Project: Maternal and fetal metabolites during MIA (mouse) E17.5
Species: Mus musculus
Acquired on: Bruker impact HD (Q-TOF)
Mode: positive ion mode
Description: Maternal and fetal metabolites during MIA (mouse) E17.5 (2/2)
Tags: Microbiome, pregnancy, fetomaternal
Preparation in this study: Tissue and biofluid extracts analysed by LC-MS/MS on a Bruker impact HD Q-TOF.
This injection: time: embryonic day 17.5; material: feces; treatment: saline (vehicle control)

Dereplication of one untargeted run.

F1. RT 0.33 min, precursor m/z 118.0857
BIG PEAKS: [118.0855 [C5H12NO2+ (precursor)]]
MID-SIZE PEAKS: [100.0752 [C5H10NO+ (loss of H2O)], 101.0590 [C5H9O2+ (loss of NH3)]]
SMALL PEAKS: [83.0491 [C5H7O+ (loss of H2O + NH3)], 102.0632]
What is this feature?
Ion formula C5H12NO2+; adduct and structure open.

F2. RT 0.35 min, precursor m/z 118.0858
BIG PEAKS: [118.0856 [C5H12NO2+ (precursor)]]
MID-SIZE PEAKS: [100.0751 [C5H10NO+ (loss of H2O)], 101.0594 [C5H9O2+ (loss of NH3)]]
SMALL PEAKS: [82.0646, 83.0501, 102.0643]
Annotation?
Ion formula C5H12NO2+; adduct and structure open.

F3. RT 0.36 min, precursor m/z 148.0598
BIG PEAKS: [84.0441 [C4H6NO+ (loss of CH2O2 + H2O)], 130.0489 [C5H8NO3+ (loss of H2O)], 148.0599 [C5H10NO4+ (precursor)]]
MID-SIZE PEAKS: [102.0545 [C4H8NO2+ (loss of CH2O2)], 130.0862]
SMALL PEAKS: [79.0541, 84.0792, 85.0272 [C4H5O2+ (loss of CH5NO2)], 85.0652, 86.0229, 104.0542, 106.0518, 106.0817, 111.0600, 113.0329, 123.0783, 131.0335 [C5H7O4+ (loss of NH3)], 131.0504]
Identity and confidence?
[M+H]+ of C5H9NO4: glutamic acid, NC(CCC(=O)O)C(=O)O. Class: Carboxylic acids and derivatives.
Structure candidates for C5H9NO4 [M+H]+, most likely first: glutamic acid, NC(CCC(=O)O)C(=O)O (0.91); not listed (0.09)

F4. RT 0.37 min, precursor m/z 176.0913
BIG PEAKS: [130.0859 [C6H12NO2+ (loss of CH2O2)], 176.0912 [C7H14NO4+ (precursor)]]
MID-SIZE PEAKS: [84.0451 [C4H6NO+ (loss of C3H8O3)], 130.0496 [C5H8NO3+ (loss of C2H6O)], 131.0325 [C5H7O4+ (loss of C2H7N)], 158.0453, 159.0753, 160.0741]
SMALL PEAKS: [90.0575, 111.0409, 113.0782, 117.0752, 121.0709, 131.0882, 140.0707 [C7H10NO2+ (loss of 2 H2O)], 149.0799 [C6H13O4+ (loss of HCN)], 157.0491, 158.0804 [C7H12NO3+ (loss of H2O)]]
What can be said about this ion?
Likely formula C7H13NO4 ([M+H]+, ion C7H14NO4+). Class: Carboxylic acids and derivatives.
Structure candidates for C7H13NO4 [M+H]+, most likely first: Poly(gamma-ethyl L-glutamate), CCOC(=O)CCC(N)C(=O)O (0.44); dimethyl 2-aminopentanedioate, COC(=O)CCC(N)C(=O)OC (0.03); not listed (0.53)

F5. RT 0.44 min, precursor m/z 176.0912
BIG PEAKS: [130.0847 [C6H12NO2+ (loss of CH2O2)], 176.0905 [C7H14NO4+ (precursor)]]
MID-SIZE PEAKS: [84.0446 [C4H6NO+ (loss of C3H8O3)], 130.0496 [C5H8NO3+ (loss of C2H6O)], 133.0180, 139.0730, 158.0811 [C7H12NO3+ (loss of H2O)], 159.0655 [C7H11O4+ (loss of NH3)], 160.0778]
SMALL PEAKS: [113.0696, 130.9668, 139.0408, 147.0052, 156.0821, 157.0441, 158.1052, 159.0883, 162.0367]
Which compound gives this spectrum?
Likely formula C7H13NO4 ([M+H]+, ion C7H14NO4+). Class: Carboxylic acids and derivatives.
Structure candidates for C7H13NO4 [M+H]+, most likely first: Poly(gamma-ethyl L-glutamate), CCOC(=O)CCC(N)C(=O)O (0.44); dimethyl 2-aminopentanedioate, COC(=O)CCC(N)C(=O)OC (0.07); not listed (0.49)

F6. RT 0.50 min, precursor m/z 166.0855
BIG PEAKS: [120.0802 [C8H10N+ (loss of CH2O2)], 166.0850 [C9H12NO2+ (precursor)]]
MID-SIZE PEAKS: [84.9591, 107.0475 [C7H7O+ (loss of C2H5NO)], 121.0831, 123.0424 [C7H7O2+ (loss of C2H5N)], 128.0252, 162.0044]
SMALL PEAKS: [95.0551, 125.0203, 131.0494, 131.9582, 138.0568, 142.0392, 147.0424, 148.0371, 150.0694, 158.1125]
Which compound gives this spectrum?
Likely formula C9H11NO2 ([M+H]+, ion C9H12NO2+).
Structure candidates, most likely first: Cinnamic acid, O=C(O)C=Cc1ccccc1 as [M+NH4]+ (0.18); Phenylalanine, NC(Cc1ccccc1)C(=O)O as [M+H]+ (0.04); not listed (0.78)

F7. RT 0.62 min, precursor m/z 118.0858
BIG PEAKS: [118.0848 [C5H12NO2+ (precursor)]]
MID-SIZE PEAKS: [100.0752 [C5H10NO+ (loss of H2O)], 101.0225, 101.0593 [C5H9O2+ (loss of NH3)]]
Best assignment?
Ion formula C5H12NO2+; adduct and structure open.

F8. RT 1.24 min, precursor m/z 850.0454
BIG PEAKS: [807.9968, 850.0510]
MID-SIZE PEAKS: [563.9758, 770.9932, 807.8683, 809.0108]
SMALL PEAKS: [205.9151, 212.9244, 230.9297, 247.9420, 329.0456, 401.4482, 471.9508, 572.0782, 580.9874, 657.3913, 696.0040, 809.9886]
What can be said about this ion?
Unassigned.

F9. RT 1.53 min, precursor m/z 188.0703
BIG PEAKS: [144.0787, 146.0603 [C9H8NO+ (loss of C2H2O)], 188.0702 [C11H10NO2+ (precursor)]]
MID-SIZE PEAKS: [84.0809, 103.0532 [C8H7+ (loss of C3H3NO2)], 123.0417, 136.0417, 137.0237, 142.0625, 143.9951, 146.9622, 149.0466, 160.0373, 161.0316, 165.1107, 166.1229, 169.0956, 181.9582]
Which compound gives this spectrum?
Ion formula C11H10NO2+; adduct and structure open.

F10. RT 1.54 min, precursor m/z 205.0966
BIG PEAKS: [188.0706 [C11H10NO2+ (loss of NH3)], 205.0962 [C11H13N2O2+ (precursor)]]
MID-SIZE PEAKS: [144.0799 [C10H10N+ (loss of CH3NO2)], 146.0594 [C9H8NO+ (loss of C2H5NO)], 189.0750]
SMALL PEAKS: [109.0329, 112.0734, 115.0528, 118.0650 [C8H8N+ (loss of C3H5NO2)], 119.0712, 124.0839, 132.0800 [C9H10N+ (loss of C2H3NO2)], 140.0484, 144.0527, 159.0906 [C10H11N2+ (loss of CH2O2)], 160.8491, 182.0386, 186.1078]
Best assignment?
Level 3: C11H12N2O2 | [M+H]+ | Tryptophan or isomer | NC(Cc1c[nH]c2ccccc12)C(=O)O Ambiguous: O=C(O)CNCc1c[nH]c2ccccc12 fits too. Belongs to Indoles and derivatives.

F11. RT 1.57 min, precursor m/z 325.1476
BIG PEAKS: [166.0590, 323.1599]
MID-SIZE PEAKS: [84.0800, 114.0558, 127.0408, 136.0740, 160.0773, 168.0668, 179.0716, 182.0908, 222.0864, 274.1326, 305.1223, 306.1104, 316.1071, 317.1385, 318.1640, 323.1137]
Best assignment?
Unassigned.

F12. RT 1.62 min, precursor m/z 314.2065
BIG PEAKS: [314.2058 [C15H28N3O4+ (precursor)]]
MID-SIZE PEAKS: [110.0715 [C5H8N3+], 156.0762 [C6H10N3O2+], 268.2019 [C14H26N3O2+ (loss of CH2O2)], 312.1592]
SMALL PEAKS: [84.0804 [C5H10N+], 114.0660 [C4H8N3O+], 116.0707 [C5H10NO2+], 173.1244, 179.0713, 201.1026 [C12H13N2O+], 223.1006, 253.1188, 269.1874, 270.1417 [C12H20N3O4+ (loss of C3H8)], 294.1449, 295.1487, 312.1092]
Annotation?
Ion formula C15H28N3O4+; adduct and structure open.

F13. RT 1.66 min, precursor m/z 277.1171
BIG PEAKS: [277.1177 [C14H17N2O4+ (precursor)]]
MID-SIZE PEAKS: [86.0962 [C5H12N+], 116.0706 [C5H10NO2+], 118.0627, 132.0799 [C9H10N+], 135.0436 [C8H7O2+], 144.0776, 168.0769 [C9H12O3+•], 185.0883, 186.0912 [C12H12NO+ (loss of C2H5NO3)], 188.0665, 190.0428, 206.1180 [C12H16NO2+ (loss of C2HNO2)], 208.1053, 217.0994, 231.1134 [C13H15N2O2+ (loss of CH2O2)], 232.1063, 241.0963 [C14H13N2O2+ (loss of 2 H2O)]]
Which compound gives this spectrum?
Best ion formula, uncertain: C14H17N2O4+.

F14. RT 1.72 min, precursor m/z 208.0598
BIG PEAKS: [162.0544 [C9H8NO2+ (loss of CH2O2)], 208.0596 [C10H10NO4+ (precursor)]]
MID-SIZE PEAKS: [144.0441 [C9H6NO+ (loss of CH2O2 + H2O)], 163.0581, 190.0499 [C10H8NO3+ (loss of H2O)]]
SMALL PEAKS: [116.0486, 134.0596 [C8H8NO+ (loss of C2H2O3)], 148.0380, 191.0542]
Best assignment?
Ion formula C10H10NO4+; adduct and structure open.

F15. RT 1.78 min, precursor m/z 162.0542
BIG PEAKS: [162.0540 [C9H8NO2+ (precursor)]]
MID-SIZE PEAKS: [134.0623, 144.0441 [C9H6NO+ (loss of H2O)]]
SMALL PEAKS: [106.0654 [C7H8N+ (loss of C2O2)], 116.0481 [C8H6N+ (loss of CH2O2)], 117.0532, 135.0633, 145.0481]
What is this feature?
Ion formula C9H8NO2+; adduct and structure open. Class: Quinolines and derivatives. Possibly formed in the source.

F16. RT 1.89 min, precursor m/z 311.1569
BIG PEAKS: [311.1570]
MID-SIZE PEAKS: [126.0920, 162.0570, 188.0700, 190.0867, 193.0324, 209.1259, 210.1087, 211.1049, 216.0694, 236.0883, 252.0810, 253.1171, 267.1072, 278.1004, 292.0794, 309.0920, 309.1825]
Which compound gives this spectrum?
Unassigned.

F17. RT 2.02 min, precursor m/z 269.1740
BIG PEAKS: [269.1731 [C15H25O4+ (precursor)]]
MID-SIZE PEAKS: [107.0494 [C7H7O+], 133.0986, 151.1120 [C10H15O+], 175.1120 [C12H15O+ (loss of C3H10O3)], 179.1043, 191.0698, 193.1228, 203.1429 [C14H19O+ (loss of CH6O3)], 215.1436 [C15H19O+ (loss of 3 H2O)], 233.1526 [C15H21O2+ (loss of 2 H2O)], 251.1632 [C15H23O3+ (loss of H2O)]]
SMALL PEAKS: [135.0801 [C9H11O+], 147.1165 [C11H15+], 163.1511, 173.1336, 187.1484 [C14H19+ (loss of CH6O4)], 205.1586 [C14H21O+ (loss of CH2O2 + H2O)]]
Identity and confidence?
Likely formula C15H24O4 ([M+H]+, ion C15H25O4+).

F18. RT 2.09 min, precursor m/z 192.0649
BIG PEAKS: [146.0593 [C9H8NO+ (loss of CH2O2)], 174.0547 [C10H8NO2+ (loss of H2O)], 192.0646 [C10H10NO3+ (precursor)]]
MID-SIZE PEAKS: [128.0491 [C9H6N+ (loss of CH2O2 + H2O)], 147.0623, 175.0567]
SMALL PEAKS: [132.0433, 133.1014]
What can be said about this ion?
Ion formula C10H10NO3+; adduct and structure open. Class: Indoles and derivatives.

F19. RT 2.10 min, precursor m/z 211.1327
BIG PEAKS: [193.1220 [C12H17O2+ (loss of H2O)], 211.1325 [C12H19O3+ (precursor)]]
MID-SIZE PEAKS: [131.0849 [C10H11+ (loss of C2H8O3)], 133.1009 [C10H13+ (loss of C2H6O3)], 137.0588 [C8H9O2+ (loss of C4H10O)], 147.1149, 151.1121 [C10H15O+ (loss of C2H4O2)], 155.0705 [C8H11O3+ (loss of C4H8)], 165.1287]
SMALL PEAKS: [85.0642 [C5H9O+], 105.0715, 127.0753, 134.1086, 146.0583, 152.1134, 169.0792, 175.1116 [C12H15O+ (loss of 2 H2O)], 194.1280]
Best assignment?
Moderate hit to Jasmonic acid, C(=CCC)CC1C(=O)CCC1CC(=O)O; C12H18O3 as [M+H]+. The formula is firmer than the structure. Compound class: Fatty Acyls.

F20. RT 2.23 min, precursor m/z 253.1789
BIG PEAKS: [223.1689 [C14H23O2+ (loss of CH2O)], 235.1680 [C15H23O2+ (loss of H2O)], 253.1794 [C15H25O3+ (precursor)]]
MID-SIZE PEAKS: [81.0685 [C6H9+], 107.0843 [C8H11+], 115.0786, 119.0859 [C9H11+], 121.1028, 123.1144, 173.1346, 175.1479 [C13H19+ (loss of C2H6O3)], 177.1321, 191.1425 [C13H19O+ (loss of C2H6O2)], 199.1473 [C15H19+ (loss of 3 H2O)], 217.1571 [C15H21O+ (loss of 2 H2O)], 218.1616, 236.1676]
SMALL PEAKS: [133.0956]
Annotation?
Ion formula C15H25O3+; adduct and structure open.

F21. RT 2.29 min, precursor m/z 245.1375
BIG PEAKS: [121.1003 [C9H13+], 191.1037, 209.1159 [C12H17O3+ (loss of 2 H2O)], 227.1266 [C12H19O4+ (loss of H2O)]]
MID-SIZE PEAKS: [135.1153 [C10H15+], 145.0997 [C11H13+], 163.1106 [C11H15O+ (loss of CH6O4)], 164.1167, 181.1228, 210.1180, 228.1328]
SMALL PEAKS: [122.1032, 131.0841, 149.0956 [C10H13O+ (loss of C2H8O4)], 192.1064, 229.1352, 229.2016, 245.1377 [C12H21O5+ (precursor)]]
What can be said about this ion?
Likely formula C12H20O5 ([M+H]+, ion C12H21O5+).

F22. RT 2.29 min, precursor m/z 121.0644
BIG PEAKS: [121.0641 [C8H9O+ (precursor)]]
MID-SIZE PEAKS: [79.0536 [C6H7+ (loss of C2H2O)], 91.0543 [C7H7+ (loss of CH2O)], 93.0701 [C7H9+ (loss of CO)], 103.0528 [C8H7+ (loss of H2O)]]
SMALL PEAKS: [97.0821, 102.0502]
What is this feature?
Ion formula C8H9O+; adduct and structure open. Class: Benzene and substituted derivatives.

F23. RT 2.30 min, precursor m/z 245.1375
BIG PEAKS: [121.1003 [C9H13+], 191.1066 [C12H15O2+ (loss of 3 H2O)], 209.1166 [C12H17O3+ (loss of 2 H2O)], 227.1266 [C12H19O4+ (loss of H2O)]]
MID-SIZE PEAKS: [122.1034, 131.0853 [C10H11+], 135.1166 [C10H15+], 145.1001 [C11H13+], 149.0953 [C10H13O+ (loss of C2H8O4)], 163.1108 [C11H15O+ (loss of CH6O4)], 181.1225 [C11H17O2+ (loss of CH2O2 + H2O)], 192.1096, 228.1313]
SMALL PEAKS: [119.0856, 164.1141, 167.1049 [C10H15O2+ (loss of C2H6O3)], 182.1253, 210.1216]
What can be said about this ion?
Likely formula C12H20O5 ([M+H]+, ion C12H21O5+).

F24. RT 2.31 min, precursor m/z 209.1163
BIG PEAKS: [121.1010 [C9H13+ (loss of C3H4O3)], 163.1112 [C11H15O+ (loss of CH2O2)], 191.1061 [C12H15O2+ (loss of H2O)], 209.1163 [C12H17O3+ (precursor)]]
MID-SIZE PEAKS: [102.0553, 119.0836, 121.0636 [C8H9O+ (loss of C4H8O2)], 122.0680, 122.1023, 131.0882, 135.1160 [C10H15+ (loss of C2H2O3)], 145.0988, 149.0945 [C10H13O+ (loss of C2H4O2)], 163.0829, 164.1111, 167.0672, 173.1008, 181.1205 [C11H17O2+ (loss of CO)]]
Best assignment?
Ion formula C12H17O3+; adduct and structure open.

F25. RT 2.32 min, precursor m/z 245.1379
BIG PEAKS: [121.1010 [C9H13+], 191.1048 [C12H15O2+ (loss of 3 H2O)], 209.1169 [C12H17O3+ (loss of 2 H2O)], 227.1272 [C12H19O4+ (loss of H2O)]]
MID-SIZE PEAKS: [163.1121 [C11H15O+ (loss of CH6O4)], 181.1209 [C11H17O2+ (loss of CH2O2 + H2O)], 192.1093, 210.1187, 228.1276]
SMALL PEAKS: [119.0854, 122.1041, 135.1147, 145.0997, 149.0954 [C10H13O+ (loss of C2H8O4)], 182.1255, 225.0836, 229.1463, 245.1387 [C12H21O5+ (precursor)]]
What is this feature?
Likely formula C12H20O5 ([M+H]+, ion C12H21O5+).

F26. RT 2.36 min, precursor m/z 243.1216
BIG PEAKS: [179.1057 [C11H15O2+ (loss of CH2O2 + H2O)], 225.1100 [C12H17O4+ (loss of H2O)]]
MID-SIZE PEAKS: [119.0846 [C9H11+], 133.0997 [C10H13+], 137.0957 [C9H13O+], 161.0970, 165.0921, 189.0875, 207.0993 [C12H15O3+ (loss of 2 H2O)], 225.0803, 226.1146, 227.1274, 243.1243 [C12H19O5+ (precursor)]]
SMALL PEAKS: [125.0615, 138.0959, 151.1135, 180.1075, 208.1007]
Annotation?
Likely formula C12H18O5 ([M+H]+, ion C12H19O5+).
Structure candidates for C12H18O5 [M+H]+, most likely first: O=C(O)CCC12CCCCC1(O)OC(=O)CC2 (0.10); O=C(O)CCC1(CCC(=O)O)CCCCC1=O (0.09); O=C(O)CCCCC1C(=O)CCC1CC(=O)O (in silico) (0.07); CC1CCC(CC(=O)O)C(CCC(=O)O)C1=O (0.05); 3-[3-(2-carboxyethyl)-2-oxocyclohexyl]propanoic acid, O=C(O)CCC1CCCC(CCC(=O)O)C1=O (0.04); not listed (0.65)

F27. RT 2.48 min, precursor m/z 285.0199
BIG PEAKS: [156.0108 [C6H6NO2S+], 285.0193 [C10H10ClN4O2S+ (precursor)]]
MID-SIZE PEAKS: [92.0493 [C6H6N+], 108.0437 [C6H6NO+], 157.0126]
SMALL PEAKS: [110.0600 [C6H8NO+], 130.0159 [C4H5ClN3+], 158.0065]
Which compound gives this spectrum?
[M+H]+, C10H9ClN4O2S, Nc1ccc(S(=O)(=O)Nc2ccc(Cl)nn2)cc1, Sulfachloropyridazine [level 2] The spectrum does not separate it from Sulfaclozine (Nc1ccc(S(=O)(=O)Nc2cncc(Cl)n2)cc1). Compound class: Benzene and substituted derivatives.

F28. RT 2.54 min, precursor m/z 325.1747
BIG PEAKS: [126.0902 [C7H12NO+], 182.0807 [C9H12NO3+]]
MID-SIZE PEAKS: [83.0851 [C6H11+], 127.0932, 136.0768, 137.0601 [C8H9O2+], 164.0710 [C9H10NO2+], 200.0918 [C9H14NO4+], 308.1462 [C16H22NO5+ (loss of NH3)], 323.2001, 325.1746 [C16H25N2O5+ (precursor)]]
SMALL PEAKS: [165.0532 [C9H9O3+], 183.0636 [C9H11O4+], 183.0797, 250.1077, 267.1344, 307.1585, 308.1122]
Annotation?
Best ion formula, uncertain: C16H25N2O5+.

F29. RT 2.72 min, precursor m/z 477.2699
BIG PEAKS: [120.0799 [C8H10N+], 187.1437 [C9H19N2O2+], 263.1378 [C14H19N2O3+], 362.2037 [C19H28N3O4+], 477.2690 [C24H37N4O6+ (precursor)]]
MID-SIZE PEAKS: [116.0698 [C5H10NO2+], 117.0345, 117.0703, 156.0768 [C6H10N3O2+], 188.1462, 194.1268 [C10H16N3O+], 215.1432 [C15H19O+], 264.1423, 363.2049, 458.2229, 475.1132, 475.2537, 475.3102]
Best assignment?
Likely formula C24H36N4O6 ([M+H]+, ion C24H37N4O6+). Class: Polypeptides.
Structure candidates for C24H36N4O6 [M+H]+, most likely first: CCC(C)C(NC(=O)C(N)C(C)O)C(=O)NC(Cc1ccccc1)C(=O)N1CCCC1C(=O)O (in silico) (0.11); CC(C)CC(NC(=O)C(N)C(C)O)C(=O)NC(Cc1ccccc1)C(=O)N1CCCC1C(=O)O (in silico) (0.06); not listed (0.83)
